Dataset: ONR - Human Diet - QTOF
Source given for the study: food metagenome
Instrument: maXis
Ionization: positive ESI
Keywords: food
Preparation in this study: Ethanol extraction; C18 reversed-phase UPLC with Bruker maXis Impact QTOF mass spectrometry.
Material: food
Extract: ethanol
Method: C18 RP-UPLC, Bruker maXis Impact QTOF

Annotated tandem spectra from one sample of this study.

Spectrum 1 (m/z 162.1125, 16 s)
60.0815 / 0.104 C3H10N+; 85.0288 / 0.645 C4H5O2+ (loss of C3H11NO); 86.0351 / 0.040; 95.0498 / 0.038 C6H7O+ (loss of CH9NO2); 98.0601 / 0.072 C5H8NO+ (loss of C2H8O2); 101.0244 / 0.041; 102.0919 / 0.934 C5H12NO+ (loss of C2H4O2); 103.0392 / 0.787 C4H7O3+ (loss of C3H9N); 103.0956 / 0.050; 104.0409 / 0.055; 160.0974 / 0.035; 160.1333 / 0.080; 162.1132 / 1.000 precursor
Annotation?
Composition C7H16NO3+; not identified further.

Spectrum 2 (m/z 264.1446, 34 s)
84.0812 / 0.047 C5H10N+; 85.0277 / 0.113 C4H5O2+; 86.0959 / 0.102 C5H12N+; 87.0323 / 0.078; 98.0947 / 0.058; 99.0435 / 0.041 C5H7O2+; 102.0637 / 0.040; 110.0716 / 0.055; 115.0377 / 0.050; 126.0559 / 0.048 C6H8NO2+; 128.1067 / 0.067 C7H14NO+; 131.0574 / 0.299; 136.0387 / 0.051 C7H6NO2+; 136.0611 / 0.082 C4H10NO4+; 140.0717 / 0.051 C7H10NO2+; 144.0660 / 0.052 C6H10NO3+; 164.1090 / 0.060; 164.9855 / 0.070; 182.1175 / 0.300 C10H16NO2+ (loss of CH6O4); 182.9972 / 0.049; 190.0725 / 0.058; 200.1274 / 1.000 C10H18NO3+ (loss of CH2O2 + H2O); 201.1311 / 0.082; 216.9754 / 0.041; 218.1384 / 0.045 C10H20NO4+ (loss of CH2O2); 228.1233 / 0.324 C11H18NO4+ (loss of 2 H2O); 229.1247 / 0.053; 246.1353 / 0.112
Which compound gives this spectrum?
Ion C11H22NO6+, likely [M+H]+ of C11H21NO6; structure open. Class: Carboxylic acids and derivatives.
Candidates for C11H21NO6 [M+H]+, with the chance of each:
- CC(C)CC(NCC(=O)C(O)C(O)CO)C(=O)O 0.19
- CC(C)CC(NCC1(O)OCC(O)C1O)C(=O)O (in silico) 0.16
- not listed 0.65

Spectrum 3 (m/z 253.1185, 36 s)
70.0654 / 0.041 C4H8N+; 84.0441 / 0.131 C4H6NO+; 95.0494 / 0.045 C6H7O+; 98.0610 / 0.075 C5H8NO+; 103.0537 / 0.059 C8H7+; 107.0491 / 0.777 C7H7O+; 108.0528 / 0.072; 110.0717 / 0.072; 119.0500 / 0.048 C8H7O+; 120.0814 / 0.256 C8H10N+; 121.0836 / 0.021; 122.0978 / 0.033; 123.0457 / 0.073; 125.0709 / 0.184 C6H9N2O+; 129.1027 / 0.030; 130.0502 / 0.166 C5H8NO3+; 134.0588 / 0.028; 135.0681 / 0.121 C8H9NO+•; 136.0756 / 0.119 C8H10NO+; 154.0761 / 0.024; 165.0539 / 0.074 C9H9O3+ (loss of C3H8N2O); 167.1183 / 0.339 C9H15N2O+ (loss of C3H2O3); 168.1230 / 0.035; 178.1355 / 0.025; 194.1283 / 0.086; 195.1129 / 1.000 C10H15N2O2+ (loss of C2H2O2); 196.1175 / 0.093; 206.1168 / 0.039
Best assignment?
Ion C12H17N2O4+, likely [M+H]+ of C12H16N2O4; structure open. Class: Carboxylic acids and derivatives.
Candidates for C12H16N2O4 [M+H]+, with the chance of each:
- NC(CCC(=O)NCc1ccc(O)cc1)C(=O)O 0.10
- NC(=O)CCC(NCc1ccc(O)cc1)C(=O)O 0.04
- not listed 0.86

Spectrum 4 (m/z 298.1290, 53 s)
87.0319 / 0.127; 97.0299 / 0.089; 103.0545 / 0.071 C8H7+; 105.0711 / 0.164; 107.0469 / 0.101; 110.0589 / 0.055; 120.0804 / 0.391 C8H10N+; 121.0818 / 0.061; 129.0686 / 0.072; 129.1027 / 0.055; 130.0667 / 0.143; 131.0564 / 0.240; 132.0813 / 0.323 C9H10N+; 144.0806 / 0.229 C10H10N+; 152.0556 / 0.087 C4H10NO5+; 156.0817 / 0.132 C11H10N+; 162.0899 / 0.118; 166.0722 / 0.166; 170.0979 / 0.069; 186.0892 / 0.073; 190.0816 / 0.065; 198.0915 / 0.096 C13H12NO+; 216.1027 / 0.226 C13H14NO2+ (loss of CH6O4); 234.0774 / 0.055 C12H12NO4+ (loss of C2H8O2); 234.1129 / 1.000 C13H16NO3+ (loss of CH2O2 + H2O); 235.1161 / 0.164; 262.1058 / 0.281; 280.1261 / 0.070
Identity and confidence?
Ion C14H20NO6+, likely [M+H]+ of C14H19NO6; structure open. Class: Carboxylic acids and derivatives.
Candidates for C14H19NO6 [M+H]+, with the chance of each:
- O=C(O)C(Cc1ccccc1)NCC1(O)OCC(O)C1O 0.28
- O=CC(NC(Cc1ccccc1)C(=O)O)C(O)C(O)CO (in silico) 0.05
- O=C(O)C(Cc1ccccc1)N=CC(O)C(O)C(O)CO (in silico) 0.03
- not listed 0.64

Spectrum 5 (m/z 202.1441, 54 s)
70.0658 / 0.158 C4H8N+; 71.0713 / 0.015; 72.0805 / 0.015; 80.0489 / 0.014; 82.0664 / 0.059; 83.0698 / 0.012; 84.0792 / 0.013; 86.0601 / 0.024; 86.0957 / 0.060 C5H12N+; 87.0692 / 0.043; 94.0655 / 0.023; 96.0808 / 0.085 C6H10N+; 98.0970 / 0.028; 100.0760 / 0.219 C5H10NO+; 103.0539 / 0.017; 113.1195 / 0.011; 114.0908 / 0.134 C6H12NO+ (loss of C4H8O2); 120.0816 / 0.021; 121.1027 / 0.020; 128.1422 / 0.045; 138.1269 / 0.170; 139.1320 / 0.011; 156.1382 / 1.000 C9H18NO+ (loss of CH2O2); 157.1416 / 0.089; 164.9876 / 0.018; 183.0002 / 0.011; 194.9864 / 0.011; 202.1428 / 0.014 precursor
What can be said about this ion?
Ion C10H20NO3+, likely [M+H]+ of C10H19NO3; structure open. Class: Carboxylic acids and derivatives.
Candidates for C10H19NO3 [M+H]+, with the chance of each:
- CC(=O)C(C)NC(CC(C)C)C(=O)O (in silico) 0.17
- 4-methyl-2-(2-oxobutylamino)pentanoic acid, CCC(=O)CNC(CC(C)C)C(=O)O 0.07
- not listed 0.76

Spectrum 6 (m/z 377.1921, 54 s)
70.0670 / 0.038; 86.0986 / 0.065; 114.0545 / 0.053 C5H8NO2+; 114.0925 / 0.032; 116.0721 / 0.063; 127.0404 / 0.044; 140.0678 / 0.058; 150.0916 / 0.422 C9H12NO+; 154.0862 / 0.058 C8H12NO2+; 156.0627 / 0.055; 156.0992 / 0.034; 180.1013 / 0.066 C10H14NO2+; 194.0843 / 0.032; 196.0990 / 0.079; 198.1119 / 0.459 C10H16NO3+; 199.1186 / 0.064; 214.1103 / 0.032; 215.1411 / 0.073; 216.1235 / 1.000 C10H18NO4+; 217.1287 / 0.105; 242.1035 / 0.071 C11H16NO5+; 249.1631 / 0.032; 293.1471 / 0.415; 294.1543 / 0.047 C12H24NO7+ (loss of C4H5NO); 295.1646 / 0.169 C15H23N2O4+ (loss of CH6O4); 341.1716 / 0.430 C16H25N2O6+ (loss of 2 H2O); 342.1702 / 0.053; 343.1845 / 0.053
Best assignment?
Ion C16H29N2O8+, likely [M+H]+ of C16H28N2O8; structure open. Class: Carboxylic acids and derivatives.
Candidates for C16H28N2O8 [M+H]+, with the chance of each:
- CC(C)C(NCC(=O)C(O)C(O)C(O)CO)C(=O)N1CCCC1C(=O)O (in silico) 0.14
- not listed 0.86

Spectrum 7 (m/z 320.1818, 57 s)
70.0654 / 0.175 C4H8N+; 84.0438 / 0.094 C4H6NO+; 86.0967 / 1.000 C5H12N+; 87.0978 / 0.082; 102.0550 / 0.101 C4H8NO2+; 120.0667 / 0.268; 143.1180 / 0.411 C7H15N2O+; 148.0605 / 0.069 C5H10NO4+; 164.0868 / 0.051; 166.0867 / 0.068 C9H12NO2+; 171.0768 / 0.175 C7H11N2O3+; 173.1275 / 0.387; 175.1182 / 0.137; 185.1645 / 0.091 C10H21N2O+; 189.0857 / 0.148; 194.0763 / 0.055; 207.0957 / 0.145; 305.1572 / 0.078
Best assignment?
Ion C13H26N3O6+, likely [M+H]+ of C13H25N3O6; structure open. Class: Polypeptides.

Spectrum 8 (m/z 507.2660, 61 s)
150.0907 / 0.348 C9H12NO+; 164.1054 / 0.332; 180.1036 / 0.152; 182.1175 / 0.189 C10H16NO2+; 198.1130 / 0.248 C10H16NO3+; 199.0422 / 0.210; 212.1288 / 0.382 C11H18NO3+; 216.1221 / 1.000; 230.1381 / 0.162; 234.1338 / 0.155 C10H20NO5+; 247.1764 / 0.160 C10H23N4O3+; 263.1776 / 0.732; 264.1781 / 0.123; 265.1934 / 0.129; 275.1781 / 0.225; 291.1672 / 0.165 C11H23N4O5+; 293.1868 / 0.519 C16H25N2O3+; 294.1893 / 0.141; 303.1691 / 0.142; 311.1978 / 0.432 C16H27N2O4+; 321.1816 / 0.153; 324.1563 / 0.250 C17H24O6+•; 339.1884 / 0.151 C12H27N4O7+; 347.0903 / 0.139; 354.1651 / 0.180; 423.2256 / 0.391 C20H31N4O6+ (loss of CH8O4); 435.2248 / 0.136 C21H31N4O6+ (loss of H8O4); 453.2320 / 0.294
What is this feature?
Ion C21H39N4O10+, likely [M+H]+ of C21H38N4O10; structure open. Class: Carboxylic acids and derivatives.
Candidates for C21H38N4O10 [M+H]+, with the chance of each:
- CC(C)CC(NC(=O)C(NCC(=O)C(O)C(O)C(O)CO)C(C)C)C(=O)NC(CC(N)=O)C(=O)O (in silico) 0.11
- CCC(C)C(NC(=O)C(NCC(=O)C(O)C(O)C(O)CO)C(C)C)C(=O)NC(CC(N)=O)C(=O)O (in silico) 0.05
- not listed 0.84

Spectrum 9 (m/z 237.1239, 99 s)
103.0526 / 0.115; 120.0813 / 1.000 C8H10N+; 121.0837 / 0.099; 166.0889 / 0.151; 167.0936 / 0.050
Best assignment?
Ion C12H17N2O3+, likely [M+H]+ of C12H16N2O3; structure open. Class: Carboxylic acids and derivatives.
Candidates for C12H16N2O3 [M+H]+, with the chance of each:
- Ala-phe, CC(N)C(=O)NC(Cc1ccccc1)C(=O)O 0.30
- beta-Ala-Phe, NCCC(=O)NC(Cc1ccccc1)C(=O)O 0.06
- not listed 0.64

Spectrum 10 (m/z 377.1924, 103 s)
84.0469 / 0.056; 86.0977 / 0.049; 102.0591 / 0.054; 132.1023 / 0.089 C6H14NO2+; 136.0400 / 0.053 C7H6NO2+; 139.0500 / 0.078 C6H7N2O2+; 150.0905 / 0.162; 154.0854 / 0.082; 157.0598 / 0.066; 167.0440 / 0.063; 181.0586 / 0.086; 183.1117 / 0.072; 184.0949 / 0.054; 198.1135 / 0.283 C10H16NO3+; 199.0713 / 0.074 C8H11N2O4+; 200.1314 / 0.069; 212.0932 / 0.049; 215.1394 / 0.108 C10H19N2O3+; 216.1227 / 1.000 C10H18NO4+; 217.1278 / 0.125; 226.0848 / 0.056; 234.1357 / 0.175 C13H18N2O2+•; 242.1030 / 0.126 C11H16NO5+; 293.1502 / 0.442 C15H21N2O4+ (loss of CH8O4); 294.1498 / 0.154; 341.1709 / 0.652 C16H25N2O6+ (loss of 2 H2O); 342.1671 / 0.055; 359.1720 / 0.061
Best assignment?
Ion C16H29N2O8+, likely [M+H]+ of C16H28N2O8; structure open. Class: Carboxylic acids and derivatives.
Candidates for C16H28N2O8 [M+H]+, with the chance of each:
- CC(C)C(NCC(=O)C(O)C(O)C(O)CO)C(=O)N1CCCC1C(=O)O (in silico) 0.14
- not listed 0.86

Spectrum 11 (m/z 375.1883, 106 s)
84.0442 / 0.478 C4H6NO+; 86.0967 / 0.178 C5H12N+; 102.0544 / 0.230 C4H8NO2+; 110.0243 / 0.126 C5H4NO2+; 116.0686 / 0.141; 130.0497 / 0.288 C5H8NO3+; 132.1019 / 0.172 C6H14NO2+; 139.0510 / 0.221 C6H7N2O2+; 141.1004 / 0.106; 147.0768 / 0.110 C5H11N2O3+; 150.0917 / 0.180 C9H12NO+; 155.1179 / 0.207 C8H15N2O+; 157.0586 / 0.216; 166.0894 / 0.190; 167.0452 / 0.095 C7H7N2O3+; 181.0616 / 0.539 C8H9N2O3+; 183.1121 / 0.200 C9H15N2O2+; 198.0881 / 0.102 C8H12N3O3+; 198.1132 / 0.386 C10H16NO3+; 199.0716 / 0.391 C8H11N2O4+; 209.0569 / 0.125; 212.0916 / 0.221 C10H14NO4+; 216.1241 / 1.000 C10H18NO4+; 226.0826 / 0.276 C9H12N3O4+; 293.1518 / 0.354; 294.1439 / 0.394; 295.1458 / 0.108; 341.1706 / 0.420
Identity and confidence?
Ion C15H27N4O7+, likely [M+H]+ of C15H26N4O7; structure open.
Candidates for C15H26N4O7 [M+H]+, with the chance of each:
- Glu-Asn-Leu, CC(C)CC(NC(=O)C(CC(N)=O)NC(=O)C(N)CCC(=O)O)C(=O)O 0.10
- Glu-Asn-Ile, CCC(C)C(NC(=O)C(CC(N)=O)NC(=O)C(N)CCC(=O)O)C(=O)O 0.05
- not listed 0.85

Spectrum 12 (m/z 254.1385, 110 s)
84.0830 / 0.043; 136.0182 / 0.047; 151.0388 / 1.000 C8H7O3+; 152.0564 / 0.256; 195.0659 / 0.856 C10H11O4+ (loss of C3H9N); 196.0671 / 0.082
Which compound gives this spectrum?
Ion C13H20NO4+, likely [M]+ of C13H20NO4; structure open. Class: Benzene and substituted derivatives.
Candidates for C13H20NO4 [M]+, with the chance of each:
- 2-(4-hydroxy-3-methoxybenzoyl)oxyethyl-trimethylazanium, COc1cc(C(=O)OCC[N+](C)(C)C)ccc1O (in silico) 0.19
- not listed 0.81
